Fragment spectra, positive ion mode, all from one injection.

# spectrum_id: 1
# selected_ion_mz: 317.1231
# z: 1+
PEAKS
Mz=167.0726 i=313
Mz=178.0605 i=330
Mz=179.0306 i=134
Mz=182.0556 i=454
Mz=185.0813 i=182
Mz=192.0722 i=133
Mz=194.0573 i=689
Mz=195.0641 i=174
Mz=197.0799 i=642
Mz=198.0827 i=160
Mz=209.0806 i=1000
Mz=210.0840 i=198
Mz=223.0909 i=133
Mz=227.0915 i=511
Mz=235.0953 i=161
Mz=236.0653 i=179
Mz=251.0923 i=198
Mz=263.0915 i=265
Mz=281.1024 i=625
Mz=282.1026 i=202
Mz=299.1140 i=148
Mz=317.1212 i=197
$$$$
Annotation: The ion is C14H21O8+. Possibly formed in the source. Retention 2.7 min.
Fragment ions: 185.0813 C9H13O4+; 194.0573 C10H10O4+•; 195.0641 C10H11O4+; 197.0799 C10H13O4+; 209.0806 C11H13O4+; 227.0915 C11H15O5+ (C3H6O3 lost); 235.0953 C13H15O4+ (CH6O4 lost); 251.0923 C13H15O5+ (CH6O3 lost); 263.0915 C14H15O5+ (3 H2O lost); 281.1024 C14H17O6+ (2 H2O lost); 299.1140 C14H19O7+ (H2O lost); 317.1212 C14H21O8+ precursor

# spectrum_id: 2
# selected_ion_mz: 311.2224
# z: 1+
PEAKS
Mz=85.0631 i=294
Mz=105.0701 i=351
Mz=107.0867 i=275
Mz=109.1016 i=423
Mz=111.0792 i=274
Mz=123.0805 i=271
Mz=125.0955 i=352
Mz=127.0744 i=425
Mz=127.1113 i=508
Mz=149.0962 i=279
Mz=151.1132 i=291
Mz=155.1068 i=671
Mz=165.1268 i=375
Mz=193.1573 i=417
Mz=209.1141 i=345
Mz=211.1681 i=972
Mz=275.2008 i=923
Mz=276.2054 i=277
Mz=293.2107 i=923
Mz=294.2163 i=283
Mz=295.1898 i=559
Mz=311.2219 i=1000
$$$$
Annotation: The ion is C18H31O4+. Retention 4.1 min.
Fragment ions: 105.0701 C8H9+; 107.0867 C8H11+; 109.1016 C8H13+; 111.0792 C7H11O+; 123.0805 C8H11O+; 125.0955 C8H13O+; 127.0744 C7H11O2+; 127.1113 C8H15O+; 149.0962 C10H13O+; 155.1068 C9H15O2+; 165.1268 C11H17O+; 193.1573 C13H21O+; 211.1681 C13H23O2+; 275.2008 C18H27O2+ (2 H2O lost); 293.2107 C18H29O3+ (H2O lost); 295.1898 C17H27O4+ (CH4 lost); 311.2219 C18H31O4+ precursor

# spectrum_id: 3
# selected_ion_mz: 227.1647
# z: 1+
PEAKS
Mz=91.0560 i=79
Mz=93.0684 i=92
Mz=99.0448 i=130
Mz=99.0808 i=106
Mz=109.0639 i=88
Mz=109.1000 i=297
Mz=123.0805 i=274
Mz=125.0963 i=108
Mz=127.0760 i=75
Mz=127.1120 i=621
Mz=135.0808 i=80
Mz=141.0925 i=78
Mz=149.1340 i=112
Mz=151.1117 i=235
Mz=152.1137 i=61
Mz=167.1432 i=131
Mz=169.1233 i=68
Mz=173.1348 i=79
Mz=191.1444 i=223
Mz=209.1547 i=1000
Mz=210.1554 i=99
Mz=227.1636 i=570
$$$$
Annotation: Likely formula C13H22O3 ([M+H]+, ion C13H23O3+). Retention 3.2 min.
Fragment ions: 99.0448 C5H7O2+; 99.0808 C6H11O+; 109.0639 C7H9O+; 109.1000 C8H13+; 123.0805 C8H11O+; 125.0963 C8H13O+; 127.0760 C7H11O2+; 127.1120 C8H15O+; 151.1117 C10H15O+ (C3H8O2 lost); 167.1432 C11H19O+ (C2H4O2 lost); 169.1233 C10H17O2+ (C3H6O lost); 191.1444 C13H19O+ (2 H2O lost); 209.1547 C13H21O2+ (H2O lost); 227.1636 C13H23O3+ precursor

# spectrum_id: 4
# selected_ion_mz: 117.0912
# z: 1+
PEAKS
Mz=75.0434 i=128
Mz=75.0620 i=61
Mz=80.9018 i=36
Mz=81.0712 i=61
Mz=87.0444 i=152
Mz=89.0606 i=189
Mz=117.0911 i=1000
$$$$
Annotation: Likely formula C6H12O2 ([M+H]+, ion C6H13O2+). Retention 3.8 min.
Fragment ions: 75.0434 C3H7O2+ (C3H6 lost); 87.0444 C4H7O2+ (C2H6 lost); 89.0606 C4H9O2+ (C2H4 lost); 117.0911 C6H13O2+ precursor
Candidates for C6H12O2 [M+H]+, with the chance of each: 37% hexanoate, CCCCCC(=O)O; 7% 4-Methylvaleric acid, CC(C)CCC(=O)O; 4% 2-Methylvaleric Acid, CCCC(C)C(=O)O; 3% 2,2-dimethylbutyric acid, CCC(C)(C)C(=O)O; 3% 2-ethylbutyric acid, CCC(CC)C(=O)O; 46% not listed

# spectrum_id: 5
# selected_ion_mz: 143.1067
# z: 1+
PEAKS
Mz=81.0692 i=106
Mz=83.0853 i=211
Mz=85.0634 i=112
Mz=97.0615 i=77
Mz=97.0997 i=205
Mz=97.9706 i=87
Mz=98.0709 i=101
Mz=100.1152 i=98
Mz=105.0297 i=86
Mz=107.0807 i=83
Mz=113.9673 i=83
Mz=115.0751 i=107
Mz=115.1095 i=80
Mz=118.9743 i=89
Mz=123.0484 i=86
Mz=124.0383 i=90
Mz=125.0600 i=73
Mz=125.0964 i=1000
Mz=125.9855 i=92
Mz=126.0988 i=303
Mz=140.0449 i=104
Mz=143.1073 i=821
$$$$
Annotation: The ion is C8H15O2+. Retention 1.9 min.
Fragment ions: 81.0692 C6H9+ (C2H6O2 lost); 83.0853 C6H11+ (C2H4O2 lost); 115.0751 C6H11O2+ (C2H4 lost); 125.0964 C8H13O+ (H2O lost); 143.1073 C8H15O2+ precursor
Candidates, with the chance of each: 24% gamma-Octanolactone, CCCCC1CCC(=O)O1 as [M+H]+; 6% CCCC1CCCC(=O)O1 as [M+H]+; 5% 3-Hydroxyoctanoic acid, CCCCCC(O)CC(=O)O as [M+H-H2O]+; 5% Cyclohexylacetic acid, O=C(O)CC1CCCCC1 as [M+H]+; 60% not listed

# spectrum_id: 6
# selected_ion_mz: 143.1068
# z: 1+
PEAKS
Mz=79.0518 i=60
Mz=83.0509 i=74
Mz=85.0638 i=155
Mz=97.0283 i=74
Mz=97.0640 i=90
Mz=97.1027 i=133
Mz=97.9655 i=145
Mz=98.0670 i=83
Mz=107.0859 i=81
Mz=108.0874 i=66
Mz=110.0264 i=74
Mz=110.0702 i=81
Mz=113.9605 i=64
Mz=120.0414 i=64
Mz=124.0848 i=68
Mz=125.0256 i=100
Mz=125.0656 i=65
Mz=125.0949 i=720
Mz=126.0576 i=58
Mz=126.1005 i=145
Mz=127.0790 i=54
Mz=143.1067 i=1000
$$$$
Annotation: The ion is C8H15O2+. Retention 0.8 min.
Fragment ions: 85.0638 C5H9O+ (C3H6O lost); 97.0640 C6H9O+ (C2H6O lost); 107.0859 C8H11+ (2 H2O lost); 125.0949 C8H13O+ (H2O lost); 143.1067 C8H15O2+ precursor
Candidates for C8H14O2 [M+H]+, with the chance of each: 23% CCCC1CCCC(=O)O1; 6% 6,7-dimethyloxepan-2-one, CC1CCCC(=O)OC1C; 4% gamma-Octanolactone, CCCCC1CCC(=O)O1; 67% not listed

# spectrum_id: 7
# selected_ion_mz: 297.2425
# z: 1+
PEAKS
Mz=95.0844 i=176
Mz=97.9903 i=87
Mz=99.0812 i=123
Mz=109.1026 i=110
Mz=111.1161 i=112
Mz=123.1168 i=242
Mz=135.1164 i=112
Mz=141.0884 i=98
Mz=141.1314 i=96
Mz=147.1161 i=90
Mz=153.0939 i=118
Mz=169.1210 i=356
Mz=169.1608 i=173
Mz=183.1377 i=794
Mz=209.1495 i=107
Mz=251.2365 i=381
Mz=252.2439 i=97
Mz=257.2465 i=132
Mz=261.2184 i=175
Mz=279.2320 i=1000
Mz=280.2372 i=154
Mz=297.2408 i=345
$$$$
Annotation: The ion is C18H33O3+. Retention 6.7 min.
Fragment ions: 95.0844 C7H11+; 99.0812 C6H11O+; 111.1161 C8H15+; 123.1168 C9H15+; 135.1164 C10H15+; 147.1161 C11H15+; 169.1210 C10H17O2+; 183.1377 C11H19O2+; 251.2365 C17H31O+ (CH2O2 lost); 279.2320 C18H31O2+ (H2O lost); 297.2408 C18H33O3+ precursor

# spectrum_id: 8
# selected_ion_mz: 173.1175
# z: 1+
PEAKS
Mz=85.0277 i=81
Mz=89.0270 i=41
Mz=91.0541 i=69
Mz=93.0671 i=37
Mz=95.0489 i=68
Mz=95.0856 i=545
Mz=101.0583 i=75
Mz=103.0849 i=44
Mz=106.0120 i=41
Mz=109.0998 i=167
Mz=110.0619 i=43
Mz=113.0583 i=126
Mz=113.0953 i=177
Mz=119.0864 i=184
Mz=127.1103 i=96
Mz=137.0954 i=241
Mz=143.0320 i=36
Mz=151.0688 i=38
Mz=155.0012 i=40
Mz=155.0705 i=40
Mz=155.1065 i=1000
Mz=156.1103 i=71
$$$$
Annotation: Likely formula C9H16O3 ([M+H]+, ion C9H17O3+). Retention 3.9 min.
Fragment ions: 85.0277 C4H5O2+ (C5H12O lost); 91.0541 C7H7+ (C2H10O3 lost); 95.0489 C6H7O+ (C3H10O2 lost); 95.0856 C7H11+ (C2H6O3 lost); 113.0953 C7H13O+ (C2H4O2 lost); 119.0864 C9H11+ (3 H2O lost); 137.0954 C9H13O+ (2 H2O lost); 155.1065 C9H15O2+ (H2O lost)
Candidates for C9H16O3 [M+H]+, with the chance of each: 19% 4-oxononanoic acid, CCCCCC(=O)CCC(=O)O; 6% 6-(2-hydroxybutyl)oxan-2-one, CCC(O)CC1CCCC(=O)O1; 75% not listed

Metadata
Source given for the study: environmental samples
MS platform: maXis
Run details: setting: houses along an urbanization gradient, Amazon; material: house surface swab
Project: Amazon urbanization - housing analysis
